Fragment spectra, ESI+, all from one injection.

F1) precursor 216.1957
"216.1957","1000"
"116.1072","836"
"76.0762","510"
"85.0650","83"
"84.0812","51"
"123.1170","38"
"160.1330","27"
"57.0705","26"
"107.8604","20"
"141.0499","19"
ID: Ion formula C12H26NO2+; adduct and structure open. Confidence 1.00. Elutes at 0.3 min.
Peaks: 216.1957 precursor; 123.1170 C9H15+ (loss of C3H11NO2); 116.1072 C6H14NO+ (loss of C6H12O); 85.0650 C5H9O+ (loss of C7H17NO); 84.0812 C5H10N+ (loss of C7H16O2); 76.0762 C3H10NO+ (loss of C9H16O)

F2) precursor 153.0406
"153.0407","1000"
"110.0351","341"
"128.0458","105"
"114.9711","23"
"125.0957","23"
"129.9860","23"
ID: C5H5N4O2+; most likely C5H4N4O2 as [M+H]+. No structure assigned. Confidence 0.98. Elutes at 0.3 min.
Peaks: 153.0407 precursor; 110.0351 C4H4N3O+ (loss of HNCO)
Ranked candidates for C5H4N4O2 [M+H]+: Oxypurinol, O=c1nc2[nH][nH]cc-2c(=O)[nH]1, p=0.32; none of these, p=0.68

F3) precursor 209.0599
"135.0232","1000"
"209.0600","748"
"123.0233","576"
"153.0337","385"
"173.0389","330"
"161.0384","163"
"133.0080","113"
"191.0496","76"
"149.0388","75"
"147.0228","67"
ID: Precursor ion composition C14H9O2+; no structure assigned. Elutes at 0.4 min.

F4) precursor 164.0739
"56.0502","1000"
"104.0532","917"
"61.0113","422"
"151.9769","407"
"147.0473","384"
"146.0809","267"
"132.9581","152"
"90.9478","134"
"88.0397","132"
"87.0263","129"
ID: Ion formula C6H14NO2S+; adduct and structure open. Likely class: Carboxylic acids and derivatives. Confidence 1.00. Elutes at 0.4 min.
Peaks: 147.0473 C6H11O2S+ (loss of NH3); 104.0532 C4H10NS+ (loss of C2H4O2); 88.0397 C3H6NO2+ (loss of C3H8S); 87.0263 C4H7S+ (loss of C2H7NO2); 61.0113 C2H5S+ (loss of C4H9NO2); 56.0502 C3H6N+ (loss of C3H8O2S)

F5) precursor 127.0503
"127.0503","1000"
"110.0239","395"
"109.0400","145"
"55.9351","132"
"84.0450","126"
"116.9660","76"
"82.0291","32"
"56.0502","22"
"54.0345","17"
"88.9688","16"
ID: C5H7N2O2+; most likely C5H6N2O2 as [M+H]+. No structure assigned. Confidence 0.98. Elutes at 0.4 min.
Peaks: 127.0503 precursor; 110.0239 C5H4NO2+ (loss of NH3); 109.0400 C5H5N2O+ (loss of H2O); 84.0450 C4H6NO+ (loss of HNCO); 82.0291 C4H4NO+ (loss of CH3NO); 56.0502 C3H6N+ (loss of C2HNO2); 54.0345 C3H4N+ (loss of C2H3NO2)
Ranked candidates for C5H6N2O2 [M+H]+: Thymine, Cc1cnc(O)nc1O, p=0.30; 6-hydroxy-5-methyl-1H-pyrazin-2-one, Cc1ncc(=O)[nH]c1O, p=0.04; none of these, p=0.66

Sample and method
Organism: Escherichia coli
Instrument: Q Exactive HF
Preparation in this study: Cell extract incubated 2 h with E. coli CutA, precipitated/extracted with ethyl acetate, dried, resuspended in 50% MeOH; LC-MS on Q Exactive HF.
Run details: strain: BW25113; treatment: incubated with E. coli CutA; extract: ethyl acetate, resuspended in 50% methanol; material: cell extract; genotype: wild type
Title: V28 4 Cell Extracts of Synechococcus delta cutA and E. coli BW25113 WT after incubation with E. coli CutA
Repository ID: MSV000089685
